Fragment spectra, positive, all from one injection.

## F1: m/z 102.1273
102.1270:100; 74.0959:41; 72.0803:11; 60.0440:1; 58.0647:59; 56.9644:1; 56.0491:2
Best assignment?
The ion is C6H16N+. Class: Organonitrogen compounds. (p = 1.00). Eluted at 2.0 min.
Peak formulas, by exact mass: 102.1270 precursor | 74.0959 C4H12N+ (C2H4 lost) | 72.0803 C4H10N+ (C2H6 lost) | 58.0647 C3H8N+ (C3H8 lost)

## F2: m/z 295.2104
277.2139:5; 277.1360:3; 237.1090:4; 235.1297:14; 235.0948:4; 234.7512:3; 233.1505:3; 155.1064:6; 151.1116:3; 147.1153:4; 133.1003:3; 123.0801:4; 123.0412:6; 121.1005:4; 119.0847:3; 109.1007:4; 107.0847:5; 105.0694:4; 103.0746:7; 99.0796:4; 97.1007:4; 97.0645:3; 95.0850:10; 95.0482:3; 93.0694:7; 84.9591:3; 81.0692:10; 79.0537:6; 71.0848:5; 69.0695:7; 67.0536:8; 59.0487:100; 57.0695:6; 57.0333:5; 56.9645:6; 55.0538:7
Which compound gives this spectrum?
Likely formula C14H30O6 ([M+H]+, ion C14H31O6+). Class: Organooxygen compounds. (p = 0.93). Eluted at 12.2 min.
Peak formulas, by exact mass: 155.1064 C9H15O2+ | 109.1007 C8H13+ | 107.0847 C8H11+ | 105.0694 C8H9+ | 103.0746 C5H11O2+ | 99.0796 C6H11O+ | 95.0850 C7H11+ | 93.0694 C7H9+ | 81.0692 C6H9+ | 79.0537 C6H7+ | 71.0848 C5H11+ | 69.0695 C5H9+ | 67.0536 C5H7+ | 59.0487 C3H7O+ | 57.0695 C4H9+ | 57.0333 C3H5O+ | 55.0538 C4H7+
Candidates for C14H30O6 [M+H]+, with the chance of each: 1,4-bis[2-(2-methoxyethoxy)ethoxy]butane, COCCOCCOCCCCOCCOCCOC, p=0.06 | CC(O)COC(C)COCCOCC(C)OCC(C)O, p=0.05 | not listed, p=0.89

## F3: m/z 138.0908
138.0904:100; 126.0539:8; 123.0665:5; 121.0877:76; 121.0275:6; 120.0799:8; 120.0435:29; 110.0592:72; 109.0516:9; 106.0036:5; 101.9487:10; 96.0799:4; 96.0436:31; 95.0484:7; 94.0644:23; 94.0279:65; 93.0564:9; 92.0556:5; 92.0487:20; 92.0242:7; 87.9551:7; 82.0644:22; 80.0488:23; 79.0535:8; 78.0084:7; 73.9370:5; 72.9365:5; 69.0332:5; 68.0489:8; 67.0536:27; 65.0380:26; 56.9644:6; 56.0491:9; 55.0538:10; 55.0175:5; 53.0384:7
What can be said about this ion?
The ion is C8H12NO+. (p = 0.95). Eluted at 8.2 min.
Peak formulas, by exact mass: 138.0904 precursor | 121.0877 C8H11N+• | 120.0799 C8H10N+ (H2O lost) | 110.0592 C6H8NO+ (C2H4 lost) | 109.0516 C6H7NO+• | 96.0799 C6H10N+ (C2H2O lost) | 96.0436 C5H6NO+ (C3H6 lost) | 95.0484 C6H7O+ (C2H5N lost) | 94.0644 C6H8N+ (C2H4O lost) | 94.0279 C5H4NO+ (C3H8 lost) | 93.0564 C6H7N+• | 92.0487 C6H6N+ (C2H6O lost) | 82.0644 C5H8N+ (C3H4O lost) | 80.0488 C5H6N+ (C3H6O lost) | 79.0535 C6H7+ (C2H5NO lost) | 69.0332 C4H5O+ (C4H7N lost) | 68.0489 C4H6N+ (C4H6O lost) | 67.0536 C5H7+ (C3H5NO lost) | 65.0380 C5H5+ (C3H7NO lost) | 56.0491 C3H6N+ (C5H6O lost) | 55.0538 C4H7+ (C4H5NO lost) | 55.0175 C3H3O+ (C5H9N lost) | 53.0384 C4H5+ (C4H7NO lost)

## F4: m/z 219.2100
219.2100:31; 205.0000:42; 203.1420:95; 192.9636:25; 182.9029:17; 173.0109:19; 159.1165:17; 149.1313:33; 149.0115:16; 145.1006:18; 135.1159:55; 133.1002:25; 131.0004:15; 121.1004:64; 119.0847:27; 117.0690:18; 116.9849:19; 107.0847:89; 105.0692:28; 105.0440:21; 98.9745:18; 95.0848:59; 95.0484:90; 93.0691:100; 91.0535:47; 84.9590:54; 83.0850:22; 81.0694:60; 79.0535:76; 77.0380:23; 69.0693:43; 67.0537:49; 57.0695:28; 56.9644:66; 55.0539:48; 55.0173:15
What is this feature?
The ion is C16H27+. (p = 0.92). Eluted at 2.2 min.
Peak formulas, by exact mass: 219.2100 precursor | 149.1313 C11H17+ (C5H10 lost) | 135.1159 C10H15+ (C6H12 lost) | 133.1002 C10H13+ (C6H14 lost) | 121.1004 C9H13+ (C7H14 lost) | 119.0847 C9H11+ | 107.0847 C8H11+ | 105.0692 C8H9+ | 95.0848 C7H11+ | 93.0691 C7H9+ | 91.0535 C7H7+ | 83.0850 C6H11+ | 81.0694 C6H9+ | 79.0535 C6H7+ | 77.0380 C6H5+ | 69.0693 C5H9+ | 67.0537 C5H7+ | 57.0695 C4H9+ | 55.0539 C4H7+

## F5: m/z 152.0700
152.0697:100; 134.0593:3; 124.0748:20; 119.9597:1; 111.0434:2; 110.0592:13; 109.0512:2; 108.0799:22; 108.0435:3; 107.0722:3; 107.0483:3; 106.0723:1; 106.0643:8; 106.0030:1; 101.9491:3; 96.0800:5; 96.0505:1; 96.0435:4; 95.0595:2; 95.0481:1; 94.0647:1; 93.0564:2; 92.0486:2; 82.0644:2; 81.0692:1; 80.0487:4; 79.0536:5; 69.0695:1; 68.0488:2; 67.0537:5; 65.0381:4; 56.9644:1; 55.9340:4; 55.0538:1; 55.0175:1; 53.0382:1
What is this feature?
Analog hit: Trigonelline | C[n+]1cccc(C(=O)O)c1 | [M]+ | delta +14.0157 | +CH2. 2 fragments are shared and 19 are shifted. Ion formula C8H10NO2+. The formula is firmer than the structure. Eluted at 2.2 min.
Peak formulas, by exact mass: 152.0697 precursor | 124.0748 C7H10NO+ (CO lost) | 110.0592 C6H8NO+ (C2H2O lost) | 108.0799 C7H10N+ (CO2 lost) | 108.0435 C6H6NO+ (C2H4O lost) | 107.0722 C7H9N+• | 106.0643 C7H8N+ (CH2O2 lost) | 96.0800 C6H10N+ (C2O2 lost) | 96.0435 C5H6NO+ (C3H4O lost) | 94.0647 C6H8N+ (C2H2O2 lost) | 92.0486 C6H6N+ (C2H4O2 lost) | 82.0644 C5H8N+ (C3H2O2 lost) | 81.0692 C6H9+ (C2HNO2 lost) | 80.0487 C5H6N+ (C3H4O2 lost) | 79.0536 C6H7+ (C2H3NO2 lost) | 69.0695 C5H9+ (C3HNO2 lost) | 67.0537 C5H7+ (C3H3NO2 lost) | 65.0381 C5H5+ (C3H5NO2 lost) | 55.0538 C4H7+ (C4H3NO2 lost) | 55.0175 C3H3O+ (C5H7NO lost) | 53.0382 C4H5+ (C4H5NO2 lost)

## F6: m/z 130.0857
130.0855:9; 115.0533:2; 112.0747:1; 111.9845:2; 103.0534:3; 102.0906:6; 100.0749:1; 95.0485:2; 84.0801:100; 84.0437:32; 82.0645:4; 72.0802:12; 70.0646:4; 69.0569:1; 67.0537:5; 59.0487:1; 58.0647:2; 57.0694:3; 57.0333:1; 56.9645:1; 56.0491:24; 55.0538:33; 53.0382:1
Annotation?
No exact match. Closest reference: N-Methylvaline, CNC(C(=O)O)C(C)C ([M+H]+ 132.1019), shifted by -2.0157 (-H2). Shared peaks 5, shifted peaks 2. Formula C6H11NO2, [M+H]+. The link is tentative. Eluted at 8.5 min.
Peak formulas, by exact mass: 130.0855 precursor | 84.0801 C5H10N+ (CH2O2 lost) | 70.0646 C4H8N+ (C2H4O2 lost) | 59.0487 C3H7O+ (C3H5NO lost) | 57.0333 C3H5O+ (C3H7NO lost) | 56.0491 C3H6N+ (C3H6O2 lost) | 55.0538 C4H7+ (C2H5NO2 lost) | 53.0382 C4H5+ (C2H7NO2 lost)

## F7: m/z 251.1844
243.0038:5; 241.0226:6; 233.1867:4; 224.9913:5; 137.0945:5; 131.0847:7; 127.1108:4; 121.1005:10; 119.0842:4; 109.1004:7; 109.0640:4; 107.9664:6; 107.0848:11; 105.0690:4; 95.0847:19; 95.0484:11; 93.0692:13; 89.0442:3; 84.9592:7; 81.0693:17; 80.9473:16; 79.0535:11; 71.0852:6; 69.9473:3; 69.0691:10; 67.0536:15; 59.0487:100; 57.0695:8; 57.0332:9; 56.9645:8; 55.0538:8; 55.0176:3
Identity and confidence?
Likely formula C12H26O5 ([M+H]+, ion C12H27O5+). (p = 0.96). Eluted at 12.0 min.
Peak formulas, by exact mass: 137.0945 C9H13O+ | 131.0847 C10H11+ | 121.1005 C9H13+ | 119.0842 C9H11+ | 109.1004 C8H13+ | 109.0640 C7H9O+ | 107.0848 C8H11+ | 95.0847 C7H11+ | 95.0484 C6H7O+ | 93.0692 C7H9+ | 81.0693 C6H9+ | 79.0535 C6H7+ | 71.0852 C5H11+ | 69.0691 C5H9+ | 67.0536 C5H7+ | 59.0487 C3H7O+ | 57.0695 C4H9+ | 57.0332 C3H5O+ | 55.0538 C4H7+

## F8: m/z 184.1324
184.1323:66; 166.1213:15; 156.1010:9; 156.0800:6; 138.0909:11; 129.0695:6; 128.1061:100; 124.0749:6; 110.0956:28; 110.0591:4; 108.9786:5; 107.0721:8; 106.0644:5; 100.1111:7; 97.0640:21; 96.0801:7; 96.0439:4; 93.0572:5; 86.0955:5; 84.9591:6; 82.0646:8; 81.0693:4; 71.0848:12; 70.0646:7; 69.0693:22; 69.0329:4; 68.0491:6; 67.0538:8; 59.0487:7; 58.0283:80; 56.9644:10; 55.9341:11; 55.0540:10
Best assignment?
The ion is C10H18NO2+. (p = 1.00). Eluted at 0.3 min.
Peak formulas, by exact mass: 184.1323 precursor | 166.1213 C10H16NO+ (H2O lost) | 156.1010 C8H14NO2+ (C2H4 lost) | 138.0909 C8H12NO+ (C2H6O lost) | 128.1061 C7H14NO+ (C3H4O lost) | 124.0749 C7H10NO+ (C3H8O lost) | 110.0956 C7H12N+ (C3H6O2 lost) | 110.0591 C6H8NO+ (C4H10O lost) | 106.0644 C7H8N+ (C3H10O2 lost) | 100.1111 C6H14N+ (C4H4O2 lost) | 97.0640 C6H9O+ (C4H9NO lost) | 96.0801 C6H10N+ (C4H8O2 lost) | 96.0439 C5H6NO+ (C5H12O lost) | 86.0955 C5H12N+ (C5H6O2 lost) | 82.0646 C5H8N+ | 81.0693 C6H9+ | 71.0848 C5H11+ | 70.0646 C4H8N+ | 69.0693 C5H9+ | 69.0329 C4H5O+ | 68.0491 C4H6N+ | 67.0538 C5H7+ | 59.0487 C3H7O+ | 58.0283 C2H4NO+ | 55.0540 C4H7+

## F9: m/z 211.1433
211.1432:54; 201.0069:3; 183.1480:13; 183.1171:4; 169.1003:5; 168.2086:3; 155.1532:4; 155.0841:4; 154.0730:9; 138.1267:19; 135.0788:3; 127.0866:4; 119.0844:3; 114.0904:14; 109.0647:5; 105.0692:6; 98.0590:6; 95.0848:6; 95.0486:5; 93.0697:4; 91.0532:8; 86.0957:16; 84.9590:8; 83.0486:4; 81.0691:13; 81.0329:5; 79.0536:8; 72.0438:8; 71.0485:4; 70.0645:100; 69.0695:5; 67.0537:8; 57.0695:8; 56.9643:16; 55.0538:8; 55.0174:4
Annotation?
[M+H]+ of C11H18N2O2. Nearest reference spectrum Cyclo(proline-leucine), CC(C)CC1NC(=O)C2CCCN2C1=O; the fit is partial, so an isomer is as likely. Class: Organic acids and derivatives > Carboxylic acids and derivatives. Eluted at 5.8 min.
Peak formulas, by exact mass: 211.1432 precursor | 183.1480 C10H19N2O+ (CO lost) | 155.1532 C9H19N2+ (C2O2 lost) | 138.1267 C9H16N+ (C2H3NO2 lost) | 127.0866 C6H11N2O+ (C5H8O lost) | 114.0904 C6H12NO+ (C5H7NO lost) | 98.0590 C5H8NO+ | 86.0957 C5H12N+ | 72.0438 C3H6NO+ | 70.0645 C4H8N+

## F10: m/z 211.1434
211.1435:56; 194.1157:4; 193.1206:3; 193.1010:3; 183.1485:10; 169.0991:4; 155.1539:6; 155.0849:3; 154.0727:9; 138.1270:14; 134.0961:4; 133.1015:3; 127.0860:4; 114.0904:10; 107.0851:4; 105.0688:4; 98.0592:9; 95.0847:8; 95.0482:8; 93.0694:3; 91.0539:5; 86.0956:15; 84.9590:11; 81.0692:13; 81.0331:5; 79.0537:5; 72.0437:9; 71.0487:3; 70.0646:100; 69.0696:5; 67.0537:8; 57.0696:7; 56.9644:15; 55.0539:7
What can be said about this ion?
C11H18N2O2, [M+H]+: Cyclo(proline-leucine) or an isomer (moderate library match). CC(C)CC1NC(=O)C2CCCN2C1=O. Class: Organic acids and derivatives / Carboxylic acids and derivatives. Eluted at 4.3 min.
Peak formulas, by exact mass: 211.1435 precursor | 194.1157 C11H16NO2+ (NH3 lost) | 183.1485 C10H19N2O+ (CO lost) | 155.1539 C9H19N2+ (C2O2 lost) | 138.1270 C9H16N+ (C2H3NO2 lost) | 127.0860 C6H11N2O+ (C5H8O lost) | 114.0904 C6H12NO+ (C5H7NO lost) | 98.0592 C5H8NO+ | 86.0956 C5H12N+ | 72.0437 C3H6NO+ | 70.0646 C4H8N+

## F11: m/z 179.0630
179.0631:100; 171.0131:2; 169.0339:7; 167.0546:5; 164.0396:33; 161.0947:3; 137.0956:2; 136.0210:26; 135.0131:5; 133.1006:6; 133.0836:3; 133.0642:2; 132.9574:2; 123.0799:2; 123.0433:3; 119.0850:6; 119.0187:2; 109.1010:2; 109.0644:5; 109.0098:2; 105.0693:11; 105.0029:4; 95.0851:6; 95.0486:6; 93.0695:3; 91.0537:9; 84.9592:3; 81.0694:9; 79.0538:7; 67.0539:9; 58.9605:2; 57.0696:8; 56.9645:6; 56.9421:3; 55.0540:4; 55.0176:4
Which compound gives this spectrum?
Likely formula C9H10N2S ([M+H]+, ion C9H11N2S+). (p = 0.82). Eluted at 11.1 min.
Peak formulas, by exact mass: 179.0631 precursor | 164.0396 C8H8N2S+• | 136.0210 C7H6NS+ (C2H5N lost) | 135.0131 C7H5NS+• | 119.0850 C9H11+ (N2S lost) | 109.0098 C6H5S+ (C3H6N2 lost) | 105.0693 C8H9+ (CH2N2S lost) | 93.0695 C7H9+ (C2H2N2S lost) | 91.0537 C7H7+ (C2H4N2S lost) | 81.0694 C6H9+ (C3H2N2S lost) | 79.0538 C6H7+ | 67.0539 C5H7+ | 55.0540 C4H7+
Candidates for C9H10N2S [M+H]+, with the chance of each: N,N-dimethyl-1,3-benzothiazol-2-amine, CN(C)c1nc2ccccc2s1, p=0.55 | not listed, p=0.45

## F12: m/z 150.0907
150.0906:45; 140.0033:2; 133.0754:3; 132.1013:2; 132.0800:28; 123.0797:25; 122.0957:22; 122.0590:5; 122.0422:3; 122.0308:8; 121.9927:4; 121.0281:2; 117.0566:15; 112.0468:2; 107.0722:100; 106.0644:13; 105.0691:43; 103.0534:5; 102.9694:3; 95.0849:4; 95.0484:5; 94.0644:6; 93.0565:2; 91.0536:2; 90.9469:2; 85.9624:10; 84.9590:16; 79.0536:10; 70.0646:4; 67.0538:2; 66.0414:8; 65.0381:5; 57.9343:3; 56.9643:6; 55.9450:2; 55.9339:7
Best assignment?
Likely formula C9H11NO ([M+H]+, ion C9H12NO+). Class: Benzene and substituted derivatives. (p = 0.96). Eluted at 12.2 min.
Peak formulas, by exact mass: 150.0906 precursor | 132.0800 C9H10N+ (H2O lost) | 123.0797 C8H11O+ (HCN lost) | 122.0957 C8H12N+ (CO lost) | 122.0590 C7H8NO+ (C2H4 lost) | 117.0566 C8H7N+• | 107.0722 C7H9N+• | 106.0644 C7H8N+ (C2H4O lost) | 105.0691 C8H9+ (CH3NO lost) | 103.0534 C8H7+ (CH5NO lost) | 95.0849 C7H11+ (C2HNO lost) | 95.0484 C6H7O+ (C3H5N lost) | 94.0644 C6H8N+ (C3H4O lost) | 79.0536 C6H7+ (C3H5NO lost) | 65.0381 C5H5+ (C4H7NO lost)
Candidates for C9H11NO [M+H]+, with the chance of each: N-(2,6-dimethylphenyl)formamide, Cc1cccc(C)c1NC=O, p=0.07 | N-(2,4-Dimethylphenyl)formamide, Cc1ccc(NC=O)c(C)c1, p=0.07 | not listed, p=0.86

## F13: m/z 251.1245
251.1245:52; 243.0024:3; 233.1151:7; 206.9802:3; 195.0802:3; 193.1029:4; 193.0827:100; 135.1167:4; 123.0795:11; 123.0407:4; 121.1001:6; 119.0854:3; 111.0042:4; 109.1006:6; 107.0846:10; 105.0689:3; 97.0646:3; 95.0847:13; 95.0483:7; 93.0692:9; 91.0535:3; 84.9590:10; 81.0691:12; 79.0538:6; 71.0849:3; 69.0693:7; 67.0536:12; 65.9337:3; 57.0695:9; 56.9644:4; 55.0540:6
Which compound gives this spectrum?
Likely formula C12H20O4 ([M+Na]+, ion C12H20NaO4+). (p = 0.94). Eluted at 9.9 min.
Peak formulas, by exact mass: 251.1245 precursor | 193.0827 C9H14NaO3+ (C3H6O lost) | 123.0795 C8H11O+ | 121.1001 C9H13+ | 109.1006 C8H13+ | 107.0846 C8H11+ | 95.0847 C7H11+ | 95.0483 C6H7O+ | 93.0692 C7H9+ | 81.0691 C6H9+ | 79.0538 C6H7+ | 69.0693 C5H9+ | 67.0536 C5H7+ | 57.0695 C4H9+ | 55.0540 C4H7+

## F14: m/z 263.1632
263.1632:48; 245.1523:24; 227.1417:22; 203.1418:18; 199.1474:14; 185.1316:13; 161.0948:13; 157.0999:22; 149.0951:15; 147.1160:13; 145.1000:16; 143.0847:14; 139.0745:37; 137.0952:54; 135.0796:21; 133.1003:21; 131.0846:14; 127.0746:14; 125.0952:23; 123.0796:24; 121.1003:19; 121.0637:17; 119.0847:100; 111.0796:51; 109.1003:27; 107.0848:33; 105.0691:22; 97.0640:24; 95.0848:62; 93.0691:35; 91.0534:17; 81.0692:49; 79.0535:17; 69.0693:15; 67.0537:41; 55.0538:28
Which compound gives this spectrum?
The ion is C16H23O3+. (p = 1.00). Eluted at 12.2 min.
Peak formulas, by exact mass: 263.1632 precursor | 245.1523 C16H21O2+ (H2O lost) | 227.1417 C16H19O+ (2 H2O lost) | 203.1418 C14H19O+ (C2H4O2 lost) | 199.1474 C15H19+ (CH2O2 + H2O lost) | 185.1316 C14H17+ (C2H6O3 lost) | 161.0948 C11H13O+ | 157.0999 C12H13+ | 149.0951 C10H13O+ | 147.1160 C11H15+ | 145.1000 C11H13+ | 143.0847 C11H11+ | 139.0745 C8H11O2+ | 137.0952 C9H13O+ | 135.0796 C9H11O+ | 133.1003 C10H13+ | 131.0846 C10H11+ | 127.0746 C7H11O2+ | 125.0952 C8H13O+ | 123.0796 C8H11O+ | 121.1003 C9H13+ | 121.0637 C8H9O+ | 119.0847 C9H11+ | 111.0796 C7H11O+ | 109.1003 C8H13+ | 107.0848 C8H11+ | 105.0691 C8H9+ | 97.0640 C6H9O+ | 95.0848 C7H11+ | 93.0691 C7H9+ | 91.0534 C7H7+ | 81.0692 C6H9+ | 79.0535 C6H7+ | 69.0693 C5H9+ | 67.0537 C5H7+ | 55.0538 C4H7+

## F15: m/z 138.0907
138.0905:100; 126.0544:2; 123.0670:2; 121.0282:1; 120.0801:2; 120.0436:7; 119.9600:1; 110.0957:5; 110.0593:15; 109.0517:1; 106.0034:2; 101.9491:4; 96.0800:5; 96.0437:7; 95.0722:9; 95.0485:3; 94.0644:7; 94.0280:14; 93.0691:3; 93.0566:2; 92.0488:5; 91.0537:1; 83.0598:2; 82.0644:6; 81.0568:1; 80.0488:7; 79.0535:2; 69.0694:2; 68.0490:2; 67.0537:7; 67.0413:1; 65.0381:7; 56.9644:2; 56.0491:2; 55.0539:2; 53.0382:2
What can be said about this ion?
The ion is C8H12NO+. (p = 0.95). Eluted at 5.1 min.
Peak formulas, by exact mass: 138.0905 precursor | 123.0670 C7H9NO+• | 120.0801 C8H10N+ (H2O lost) | 110.0957 C7H12N+ (CO lost) | 110.0593 C6H8NO+ (C2H4 lost) | 96.0800 C6H10N+ (C2H2O lost) | 96.0437 C5H6NO+ (C3H6 lost) | 95.0485 C6H7O+ (C2H5N lost) | 94.0644 C6H8N+ (C2H4O lost) | 94.0280 C5H4NO+ (C3H8 lost) | 93.0691 C7H9+ (CH3NO lost) | 93.0566 C6H7N+• | 92.0488 C6H6N+ (C2H6O lost) | 91.0537 C7H7+ (CH5NO lost) | 82.0644 C5H8N+ (C3H4O lost) | 80.0488 C5H6N+ (C3H6O lost) | 79.0535 C6H7+ (C2H5NO lost) | 69.0694 C5H9+ (C3H3NO lost) | 68.0490 C4H6N+ (C4H6O lost) | 67.0537 C5H7+ (C3H5NO lost) | 65.0381 C5H5+ (C3H7NO lost) | 56.0491 C3H6N+ (C5H6O lost) | 55.0539 C4H7+ (C4H5NO lost) | 53.0382 C4H5+ (C4H7NO lost)

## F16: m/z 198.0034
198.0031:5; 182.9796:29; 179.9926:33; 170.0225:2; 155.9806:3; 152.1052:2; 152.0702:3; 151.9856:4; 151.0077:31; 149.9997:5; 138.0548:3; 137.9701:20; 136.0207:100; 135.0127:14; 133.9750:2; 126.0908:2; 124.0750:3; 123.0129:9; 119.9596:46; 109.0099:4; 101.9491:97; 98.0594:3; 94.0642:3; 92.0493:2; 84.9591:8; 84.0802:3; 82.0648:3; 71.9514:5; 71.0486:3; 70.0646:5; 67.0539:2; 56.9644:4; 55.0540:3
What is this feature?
Likely formula C8H7NOS2 ([M+H]+, ion C8H8NOS2+). Class: Benzothiazoles. (p = 0.92). Eluted at 11.7 min.
Peak formulas, by exact mass: 198.0031 precursor | 182.9796 C7H5NOS2+• | 179.9926 C8H6NS2+ (H2O lost) | 151.0077 C7H5NOS+• | 149.9997 C7H4NOS+ (CH4S lost) | 136.0207 C7H6NS+ (CH2OS lost) | 135.0127 C7H5NS+• | 109.0099 C6H5S+ (C2H3NOS lost)
Candidates for C8H7NOS2 [M+H]+, with the chance of each: 2-methylsulfinyl-1,3-benzothiazole, CS(=O)c1nc2ccccc2s1 (in silico), p=0.21 | not listed, p=0.79

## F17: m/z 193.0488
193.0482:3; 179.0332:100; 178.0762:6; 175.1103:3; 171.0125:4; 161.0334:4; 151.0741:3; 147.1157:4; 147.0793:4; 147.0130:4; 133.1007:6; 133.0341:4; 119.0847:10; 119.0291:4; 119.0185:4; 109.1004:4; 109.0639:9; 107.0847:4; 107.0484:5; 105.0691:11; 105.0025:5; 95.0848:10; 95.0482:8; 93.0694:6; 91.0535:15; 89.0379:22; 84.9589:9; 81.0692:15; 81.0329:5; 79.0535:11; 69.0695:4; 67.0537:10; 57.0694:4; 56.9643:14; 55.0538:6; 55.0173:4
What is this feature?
The ion is C10H9O4+. (p = 0.99). Eluted at 11.4 min.
Peak formulas, by exact mass: 193.0482 precursor | 179.0332 C9H7O4+ (CH2 lost) | 109.0639 C7H9O+ (C3O3 lost) | 107.0484 C7H7O+ (C3H2O3 lost) | 105.0691 C8H9+ (C2O4 lost) | 95.0482 C6H7O+ (C4H2O3 lost) | 93.0694 C7H9+ (C3O4 lost) | 91.0535 C7H7+ | 89.0379 C7H5+ | 81.0329 C5H5O+ | 79.0535 C6H7+ | 55.0173 C3H3O+

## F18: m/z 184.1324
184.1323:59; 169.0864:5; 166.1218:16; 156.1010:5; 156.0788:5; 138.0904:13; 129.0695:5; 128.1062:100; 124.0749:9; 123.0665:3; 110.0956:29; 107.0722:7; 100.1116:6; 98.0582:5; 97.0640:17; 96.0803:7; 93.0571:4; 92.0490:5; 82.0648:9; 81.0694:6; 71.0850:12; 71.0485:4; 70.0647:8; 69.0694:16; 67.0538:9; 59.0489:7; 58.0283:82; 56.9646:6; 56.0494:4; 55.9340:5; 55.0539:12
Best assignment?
The ion is C10H18NO2+. (p = 1.00). Eluted at 0.7 min.
Peak formulas, by exact mass: 184.1323 precursor | 166.1218 C10H16NO+ (H2O lost) | 156.1010 C8H14NO2+ (C2H4 lost) | 138.0904 C8H12NO+ (C2H6O lost) | 128.1062 C7H14NO+ (C3H4O lost) | 124.0749 C7H10NO+ (C3H8O lost) | 110.0956 C7H12N+ (C3H6O2 lost) | 100.1116 C6H14N+ (C4H4O2 lost) | 97.0640 C6H9O+ (C4H9NO lost) | 96.0803 C6H10N+ (C4H8O2 lost) | 92.0490 C6H6N+ (C4H12O2 lost) | 82.0648 C5H8N+ | 81.0694 C6H9+ | 71.0850 C5H11+ | 71.0485 C4H7O+ | 70.0647 C4H8N+ | 69.0694 C5H9+ | 67.0538 C5H7+ | 59.0489 C3H7O+ | 58.0283 C2H4NO+ | 56.0494 C3H6N+ | 55.0539 C4H7+

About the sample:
MS platform: Orbitrap Fusion Lumos
Sample metadata: run type: blank; method: C18 HSS T3, positive mode
Title: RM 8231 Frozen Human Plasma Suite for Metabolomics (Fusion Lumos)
